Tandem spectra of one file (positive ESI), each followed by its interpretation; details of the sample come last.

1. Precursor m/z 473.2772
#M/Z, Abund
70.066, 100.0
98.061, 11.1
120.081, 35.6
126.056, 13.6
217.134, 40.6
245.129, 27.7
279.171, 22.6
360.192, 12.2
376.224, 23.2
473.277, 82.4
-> Likely formula C25H36N4O5 ([M+H]+, ion C25H37N4O5+). Class: Polypeptides. Observed at 11.6 min.
Possible structures for C25H36N4O5 [M+H]+ (probability): 0.16 CC(C)CC(NC(=O)C(Cc1ccccc1)NC(=O)C1CCCN1C(=O)C1CCCN1)C(=O)O (in silico); 0.07 CCC(C)C(NC(=O)C(Cc1ccccc1)NC(=O)C1CCCN1C(=O)C1CCCN1)C(=O)O (in silico); 0.77 not listed
Peak formulas, by exact mass: 473.277 = precursor; 376.224 = C20H30N3O4+; 360.192 = C19H26N3O4+; 279.171 = C15H23N2O3+; 245.129 = C14H17N2O2+; 217.134 = C13H17N2O+; 126.056 = C6H8NO2+; 120.081 = C8H10N+; 98.061 = C5H8NO+; 70.066 = C4H8N+

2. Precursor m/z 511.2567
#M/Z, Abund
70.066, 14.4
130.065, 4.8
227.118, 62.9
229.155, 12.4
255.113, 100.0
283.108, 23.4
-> Likely formula C27H34N4O6 ([M+H]+, ion C27H35N4O6+). Observed at 11.7 min.
Peak formulas, by exact mass: 283.108 = C16H15N2O3+; 255.113 = C15H15N2O2+; 229.155 = C11H21N2O3+; 227.118 = C14H15N2O+; 130.065 = C9H8N+; 70.066 = C4H8N+

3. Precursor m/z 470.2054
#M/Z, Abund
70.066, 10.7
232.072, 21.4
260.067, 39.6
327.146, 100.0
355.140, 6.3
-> Unknown. Observed at 11.9 min.

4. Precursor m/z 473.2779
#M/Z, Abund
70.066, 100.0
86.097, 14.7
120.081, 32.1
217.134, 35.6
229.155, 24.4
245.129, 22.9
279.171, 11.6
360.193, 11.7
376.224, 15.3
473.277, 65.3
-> Likely formula C25H36N4O5 ([M+H]+, ion C25H37N4O5+). Observed at 12.0 min.
Possible structures for C25H36N4O5 [M+H]+ (probability): 0.16 CC(C)CC(NC(=O)C(Cc1ccccc1)NC(=O)C1CCCN1C(=O)C1CCCN1)C(=O)O (in silico); 0.07 CCC(C)C(NC(=O)C(Cc1ccccc1)NC(=O)C1CCCN1C(=O)C1CCCN1)C(=O)O (in silico); 0.77 not listed
Peak formulas, by exact mass: 473.277 = precursor; 376.224 = C20H30N3O4+; 360.193 = C19H26N3O4+; 279.171 = C15H23N2O3+; 245.129 = C14H17N2O2+; 229.155 = C11H21N2O3+; 217.134 = C13H17N2O+; 120.081 = C8H10N+; 86.097 = C5H12N+; 70.066 = C4H8N+

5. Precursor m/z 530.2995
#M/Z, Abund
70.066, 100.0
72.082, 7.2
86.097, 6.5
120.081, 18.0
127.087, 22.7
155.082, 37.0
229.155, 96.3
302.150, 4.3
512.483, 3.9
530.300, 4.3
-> Likely formula C27H39N5O6 ([M+H]+, ion C27H40N5O6+). Observed at 12.0 min.
Possible structures for C27H39N5O6 [M+H]+ (probability): 0.49 CCC(C)C(NC(=O)C1CCCN1C(=O)C(Cc1ccccc1)NC(=O)C1CCCN1C(=O)CN)C(=O)O; 0.21 CC(C)CC(NC(=O)C1CCCN1C(=O)C(Cc1ccccc1)NC(=O)C1CCCN1C(=O)CN)C(=O)O; 0.30 not listed
Peak formulas, by exact mass: 530.300 = precursor; 302.150 = C16H20N3O3+; 229.155 = C11H21N2O3+; 155.082 = C7H11N2O2+; 127.087 = C6H11N2O+; 120.081 = C8H10N+; 86.097 = C5H12N+; 72.082 = C4H10N+; 70.066 = C4H8N+

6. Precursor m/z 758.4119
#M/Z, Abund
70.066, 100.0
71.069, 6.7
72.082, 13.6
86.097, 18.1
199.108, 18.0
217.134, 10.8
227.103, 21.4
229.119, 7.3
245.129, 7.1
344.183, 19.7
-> Composition C37H56N7O10+; not identified further. Observed at 12.2 min.
Peak formulas, by exact mass: 344.183 = C15H26N3O6+; 245.129 = C14H17N2O2+; 229.119 = C10H17N2O4+; 227.103 = C10H15N2O4+; 217.134 = C13H17N2O+; 199.108 = C9H15N2O3+; 86.097 = C5H12N+; 72.082 = C4H10N+; 70.066 = C4H8N+

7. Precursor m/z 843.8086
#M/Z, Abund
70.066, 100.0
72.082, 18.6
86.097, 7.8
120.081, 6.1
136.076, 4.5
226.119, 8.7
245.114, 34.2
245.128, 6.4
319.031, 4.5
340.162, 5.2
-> Unassigned. Observed at 12.2 min.

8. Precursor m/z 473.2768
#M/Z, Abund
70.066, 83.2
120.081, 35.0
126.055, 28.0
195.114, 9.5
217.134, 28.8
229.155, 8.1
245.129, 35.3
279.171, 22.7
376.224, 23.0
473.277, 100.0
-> Likely formula C25H36N4O5 ([M+H]+, ion C25H37N4O5+). Class: Polypeptides. Observed at 12.9 min.
Possible structures for C25H36N4O5 [M+H]+ (probability): 0.16 CC(C)CC(NC(=O)C(Cc1ccccc1)NC(=O)C1CCCN1C(=O)C1CCCN1)C(=O)O (in silico); 0.07 CCC(C)C(NC(=O)C(Cc1ccccc1)NC(=O)C1CCCN1C(=O)C1CCCN1)C(=O)O (in silico); 0.77 not listed
Peak formulas, by exact mass: 473.277 = precursor; 376.224 = C20H30N3O4+; 279.171 = C15H23N2O3+; 245.129 = C14H17N2O2+; 229.155 = C11H21N2O3+; 217.134 = C13H17N2O+; 195.114 = C10H15N2O2+; 126.055 = C6H8NO2+; 120.081 = C8H10N+; 70.066 = C4H8N+

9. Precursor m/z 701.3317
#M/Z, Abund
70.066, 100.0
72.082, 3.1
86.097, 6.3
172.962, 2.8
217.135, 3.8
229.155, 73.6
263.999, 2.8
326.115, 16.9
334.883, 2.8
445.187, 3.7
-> No confident match or formula. Observed at 13.2 min.

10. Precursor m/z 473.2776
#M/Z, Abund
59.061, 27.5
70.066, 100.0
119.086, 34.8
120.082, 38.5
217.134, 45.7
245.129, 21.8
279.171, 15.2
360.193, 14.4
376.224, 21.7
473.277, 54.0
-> Likely formula C25H36N4O5 ([M+H]+, ion C25H37N4O5+). Observed at 13.4 min.
Possible structures for C25H36N4O5 [M+H]+ (probability): 0.16 CC(C)CC(NC(=O)C(Cc1ccccc1)NC(=O)C1CCCN1C(=O)C1CCCN1)C(=O)O (in silico); 0.07 CCC(C)C(NC(=O)C(Cc1ccccc1)NC(=O)C1CCCN1C(=O)C1CCCN1)C(=O)O (in silico); 0.77 not listed
Peak formulas, by exact mass: 473.277 = precursor; 376.224 = C20H30N3O4+; 360.193 = C19H26N3O4+; 279.171 = C15H23N2O3+; 245.129 = C14H17N2O2+; 217.134 = C13H17N2O+; 120.082 = C8H10N+; 119.086 = C9H11+; 70.066 = C4H8N+; 59.061 = C2H7N2+

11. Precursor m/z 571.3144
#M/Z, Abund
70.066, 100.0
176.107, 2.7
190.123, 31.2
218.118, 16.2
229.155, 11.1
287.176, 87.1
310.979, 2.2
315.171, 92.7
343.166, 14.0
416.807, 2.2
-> Unassigned. Observed at 13.5 min.

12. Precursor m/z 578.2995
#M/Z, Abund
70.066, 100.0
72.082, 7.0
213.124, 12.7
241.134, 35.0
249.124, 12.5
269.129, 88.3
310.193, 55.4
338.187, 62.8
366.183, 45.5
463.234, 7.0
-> Unknown. Observed at 13.6 min.

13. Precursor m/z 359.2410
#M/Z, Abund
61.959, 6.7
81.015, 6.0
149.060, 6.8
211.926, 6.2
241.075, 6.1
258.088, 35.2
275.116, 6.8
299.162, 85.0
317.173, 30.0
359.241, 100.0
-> Not annotated. Observed at 13.8 min.

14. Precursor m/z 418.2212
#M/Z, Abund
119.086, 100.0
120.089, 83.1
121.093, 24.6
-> No annotation. Observed at 13.8 min.

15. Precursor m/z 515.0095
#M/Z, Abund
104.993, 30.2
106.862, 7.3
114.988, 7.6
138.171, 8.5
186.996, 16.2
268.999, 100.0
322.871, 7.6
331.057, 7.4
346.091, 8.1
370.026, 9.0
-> Unassigned. Observed at 14.4 min.

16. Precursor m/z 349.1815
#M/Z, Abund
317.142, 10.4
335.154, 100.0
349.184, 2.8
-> No confident match or formula. Observed at 14.5 min.

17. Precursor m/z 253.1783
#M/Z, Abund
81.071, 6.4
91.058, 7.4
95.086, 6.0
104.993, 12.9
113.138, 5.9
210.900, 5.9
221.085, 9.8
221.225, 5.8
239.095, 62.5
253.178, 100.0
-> Unassigned. Observed at 14.6 min.

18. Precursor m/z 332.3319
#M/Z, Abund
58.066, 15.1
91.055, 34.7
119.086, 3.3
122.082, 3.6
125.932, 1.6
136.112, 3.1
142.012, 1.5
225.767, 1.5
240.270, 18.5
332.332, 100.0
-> [M]+ of C23H42N: Benzyl-dimethyl-tetradecylammonium, CCCCCCCCCCCCCC[N+](C)(C)Cc1ccccc1, or an isomer much like it. Observed at 15.4 min.
Possible structures for C23H42N [M]+ (probability): 0.94 Benzyl-dimethyl-tetradecylammonium, CCCCCCCCCCCCCC[N+](C)(C)Cc1ccccc1; 0.06 not listed
Peak formulas, by exact mass: 332.332 = precursor; 240.270 = C16H34N+; 136.112 = C9H14N+; 119.086 = C9H11+; 91.055 = C7H7+; 58.066 = C3H8N+

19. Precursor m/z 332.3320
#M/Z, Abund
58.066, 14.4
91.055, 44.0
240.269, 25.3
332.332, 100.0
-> [M]+ of C23H42N: Benzyl-dimethyl-tetradecylammonium, CCCCCCCCCCCCCC[N+](C)(C)Cc1ccccc1, or an isomer much like it. Class: Benzene and substituted derivatives. Observed at 15.7 min.
Possible structures for C23H42N [M]+ (probability): 0.97 Benzyl-dimethyl-tetradecylammonium, CCCCCCCCCCCCCC[N+](C)(C)Cc1ccccc1; 0.03 not listed
Peak formulas, by exact mass: 332.332 = precursor; 240.269 = C16H34N+; 91.055 = C7H7+; 58.066 = C3H8N+

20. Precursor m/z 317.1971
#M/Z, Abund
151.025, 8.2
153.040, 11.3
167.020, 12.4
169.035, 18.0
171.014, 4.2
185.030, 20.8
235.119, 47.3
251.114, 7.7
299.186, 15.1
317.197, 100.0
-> No confident match or formula. Observed at 15.7 min.

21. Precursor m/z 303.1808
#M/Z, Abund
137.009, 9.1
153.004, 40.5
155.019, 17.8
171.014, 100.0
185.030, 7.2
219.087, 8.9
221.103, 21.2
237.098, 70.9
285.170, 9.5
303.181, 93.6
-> Not annotated. Observed at 15.7 min.

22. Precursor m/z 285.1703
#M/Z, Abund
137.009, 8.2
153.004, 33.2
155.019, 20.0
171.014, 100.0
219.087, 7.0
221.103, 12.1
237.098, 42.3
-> No confident match or formula. Observed at 15.8 min.

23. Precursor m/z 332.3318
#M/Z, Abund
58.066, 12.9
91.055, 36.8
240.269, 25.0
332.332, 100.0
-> [M]+ of C23H42N: Benzyl-dimethyl-tetradecylammonium, CCCCCCCCCCCCCC[N+](C)(C)Cc1ccccc1, or an isomer much like it. Observed at 16.1 min.
Possible structures for C23H42N [M]+ (probability): 0.97 Benzyl-dimethyl-tetradecylammonium, CCCCCCCCCCCCCC[N+](C)(C)Cc1ccccc1; 0.03 not listed
Peak formulas, by exact mass: 332.332 = precursor; 240.269 = C16H34N+; 91.055 = C7H7+; 58.066 = C3H8N+

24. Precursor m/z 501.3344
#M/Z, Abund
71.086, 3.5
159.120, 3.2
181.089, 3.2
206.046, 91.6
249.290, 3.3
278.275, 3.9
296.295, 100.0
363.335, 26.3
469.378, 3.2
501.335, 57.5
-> Unknown. Observed at 16.2 min.

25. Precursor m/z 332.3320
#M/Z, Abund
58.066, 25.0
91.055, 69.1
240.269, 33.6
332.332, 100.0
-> [M]+ of C23H42N: Benzyl-dimethyl-tetradecylammonium, CCCCCCCCCCCCCC[N+](C)(C)Cc1ccccc1, or an isomer much like it. Class: Benzene and substituted derivatives. Observed at 16.4 min.
Possible structures for C23H42N [M]+ (probability): 0.97 Benzyl-dimethyl-tetradecylammonium, CCCCCCCCCCCCCC[N+](C)(C)Cc1ccccc1; 0.03 not listed
Peak formulas, by exact mass: 332.332 = precursor; 240.269 = C16H34N+; 91.055 = C7H7+; 58.066 = C3H8N+

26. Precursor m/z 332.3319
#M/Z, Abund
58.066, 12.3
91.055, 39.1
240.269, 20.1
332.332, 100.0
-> [M]+ of C23H42N: Benzyl-dimethyl-tetradecylammonium, CCCCCCCCCCCCCC[N+](C)(C)Cc1ccccc1, or an isomer much like it. Observed at 16.7 min.
Possible structures for C23H42N [M]+ (probability): 0.97 Benzyl-dimethyl-tetradecylammonium, CCCCCCCCCCCCCC[N+](C)(C)Cc1ccccc1; 0.03 not listed
Peak formulas, by exact mass: 332.332 = precursor; 240.269 = C16H34N+; 91.055 = C7H7+; 58.066 = C3H8N+

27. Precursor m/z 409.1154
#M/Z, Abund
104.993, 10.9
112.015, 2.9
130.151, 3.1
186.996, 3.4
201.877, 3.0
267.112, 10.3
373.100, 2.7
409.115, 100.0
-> Unassigned. Observed at 16.8 min.

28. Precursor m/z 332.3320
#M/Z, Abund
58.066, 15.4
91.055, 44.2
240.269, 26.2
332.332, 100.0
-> [M]+ of C23H42N: Benzyl-dimethyl-tetradecylammonium, CCCCCCCCCCCCCC[N+](C)(C)Cc1ccccc1, or an isomer much like it. Observed at 17.1 min.
Possible structures for C23H42N [M]+ (probability): 0.97 Benzyl-dimethyl-tetradecylammonium, CCCCCCCCCCCCCC[N+](C)(C)Cc1ccccc1; 0.03 not listed
Peak formulas, by exact mass: 332.332 = precursor; 240.269 = C16H34N+; 91.055 = C7H7+; 58.066 = C3H8N+

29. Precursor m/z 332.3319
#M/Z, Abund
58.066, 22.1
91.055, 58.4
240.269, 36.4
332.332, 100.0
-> [M]+ of C23H42N: Benzyl-dimethyl-tetradecylammonium, CCCCCCCCCCCCCC[N+](C)(C)Cc1ccccc1, or an isomer much like it. Observed at 17.4 min.
Possible structures for C23H42N [M]+ (probability): 0.97 Benzyl-dimethyl-tetradecylammonium, CCCCCCCCCCCCCC[N+](C)(C)Cc1ccccc1; 0.03 not listed
Peak formulas, by exact mass: 332.332 = precursor; 240.269 = C16H34N+; 91.055 = C7H7+; 58.066 = C3H8N+

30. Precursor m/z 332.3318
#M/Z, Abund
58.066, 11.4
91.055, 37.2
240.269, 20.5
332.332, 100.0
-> [M]+ of C23H42N: Benzyl-dimethyl-tetradecylammonium, CCCCCCCCCCCCCC[N+](C)(C)Cc1ccccc1, or an isomer much like it. Class: Benzene and substituted derivatives. Observed at 17.8 min.
Possible structures for C23H42N [M]+ (probability): 0.96 Benzyl-dimethyl-tetradecylammonium, CCCCCCCCCCCCCC[N+](C)(C)Cc1ccccc1; 0.04 not listed
Peak formulas, by exact mass: 332.332 = precursor; 240.269 = C16H34N+; 91.055 = C7H7+; 58.066 = C3H8N+

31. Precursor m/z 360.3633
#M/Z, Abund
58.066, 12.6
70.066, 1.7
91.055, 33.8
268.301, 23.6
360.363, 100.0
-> [M]+ of C25H46N: Cetalkonium, CCCCCCCCCCCCCCCC[N+](C)(C)Cc1ccccc1, or an isomer much like it. Class: Benzene and substituted derivatives. Observed at 17.8 min.
Possible structures for C25H46N [M]+ (probability): 0.97 Cetalkonium, CCCCCCCCCCCCCCCC[N+](C)(C)Cc1ccccc1; 0.03 not listed
Peak formulas, by exact mass: 360.363 = precursor; 268.301 = C18H38N+; 91.055 = C7H7+; 70.066 = C4H8N+; 58.066 = C3H8N+

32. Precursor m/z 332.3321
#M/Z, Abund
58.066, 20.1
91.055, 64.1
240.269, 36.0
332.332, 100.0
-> [M]+ of C23H42N: Benzyl-dimethyl-tetradecylammonium, CCCCCCCCCCCCCC[N+](C)(C)Cc1ccccc1, or an isomer much like it. Observed at 18.1 min.
Possible structures for C23H42N [M]+ (probability): 0.97 Benzyl-dimethyl-tetradecylammonium, CCCCCCCCCCCCCC[N+](C)(C)Cc1ccccc1; 0.03 not listed
Peak formulas, by exact mass: 332.332 = precursor; 240.269 = C16H34N+; 91.055 = C7H7+; 58.066 = C3H8N+

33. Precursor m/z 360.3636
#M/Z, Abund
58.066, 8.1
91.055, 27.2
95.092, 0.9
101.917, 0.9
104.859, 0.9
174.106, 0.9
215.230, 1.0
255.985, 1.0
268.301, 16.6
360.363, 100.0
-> [M]+ of C25H46N: Cetalkonium, CCCCCCCCCCCCCCCC[N+](C)(C)Cc1ccccc1, or an isomer much like it. Observed at 18.1 min.
Possible structures for C25H46N [M]+ (probability): 0.97 Cetalkonium, CCCCCCCCCCCCCCCC[N+](C)(C)Cc1ccccc1; 0.03 not listed
Peak formulas, by exact mass: 360.363 = precursor; 268.301 = C18H38N+; 91.055 = C7H7+; 58.066 = C3H8N+

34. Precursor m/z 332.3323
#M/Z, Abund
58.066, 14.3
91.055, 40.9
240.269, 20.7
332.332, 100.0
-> [M]+ of C23H42N: Benzyl-dimethyl-tetradecylammonium, CCCCCCCCCCCCCC[N+](C)(C)Cc1ccccc1, or an isomer much like it. Observed at 18.4 min.
Possible structures for C23H42N [M]+ (probability): 0.96 Benzyl-dimethyl-tetradecylammonium, CCCCCCCCCCCCCC[N+](C)(C)Cc1ccccc1; 0.04 not listed
Peak formulas, by exact mass: 332.332 = precursor; 240.269 = C16H34N+; 91.055 = C7H7+; 58.066 = C3H8N+

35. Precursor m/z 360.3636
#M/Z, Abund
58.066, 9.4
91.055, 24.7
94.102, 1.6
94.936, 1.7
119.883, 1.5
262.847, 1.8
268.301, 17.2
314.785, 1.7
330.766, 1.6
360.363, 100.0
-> [M]+ of C25H46N: Cetalkonium, CCCCCCCCCCCCCCCC[N+](C)(C)Cc1ccccc1, or an isomer much like it. Observed at 18.5 min.
Possible structures for C25H46N [M]+ (probability): 0.95 Cetalkonium, CCCCCCCCCCCCCCCC[N+](C)(C)Cc1ccccc1; 0.05 not listed
Peak formulas, by exact mass: 360.363 = precursor; 268.301 = C18H38N+; 91.055 = C7H7+; 58.066 = C3H8N+

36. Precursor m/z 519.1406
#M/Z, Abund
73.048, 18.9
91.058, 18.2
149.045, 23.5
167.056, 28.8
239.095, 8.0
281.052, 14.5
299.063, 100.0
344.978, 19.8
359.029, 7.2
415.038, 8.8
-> Unassigned. Observed at 18.7 min.

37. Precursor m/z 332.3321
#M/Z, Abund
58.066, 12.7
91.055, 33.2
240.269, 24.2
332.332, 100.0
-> [M]+ of C23H42N: Benzyl-dimethyl-tetradecylammonium, CCCCCCCCCCCCCC[N+](C)(C)Cc1ccccc1, or an isomer much like it. Observed at 18.8 min.
Possible structures for C23H42N [M]+ (probability): 0.97 Benzyl-dimethyl-tetradecylammonium, CCCCCCCCCCCCCC[N+](C)(C)Cc1ccccc1; 0.03 not listed
Peak formulas, by exact mass: 332.332 = precursor; 240.269 = C16H34N+; 91.055 = C7H7+; 58.066 = C3H8N+

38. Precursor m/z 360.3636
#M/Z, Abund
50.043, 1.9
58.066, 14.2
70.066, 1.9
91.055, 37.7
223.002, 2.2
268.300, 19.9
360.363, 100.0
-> [M]+ of C25H46N: Cetalkonium, CCCCCCCCCCCCCCCC[N+](C)(C)Cc1ccccc1, or an isomer much like it. Observed at 18.8 min.
Possible structures for C25H46N [M]+ (probability): 0.97 Cetalkonium, CCCCCCCCCCCCCCCC[N+](C)(C)Cc1ccccc1; 0.03 not listed
Peak formulas, by exact mass: 360.363 = precursor; 91.055 = C7H7+; 70.066 = C4H8N+; 58.066 = C3H8N+

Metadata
Source: Rahnella aquatilis
Instrument: Q Exactive
Preparation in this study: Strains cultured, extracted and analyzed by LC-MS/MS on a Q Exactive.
Run details: strain: DSM 4594
Project: Tiny Earth JGI strains Batch 1
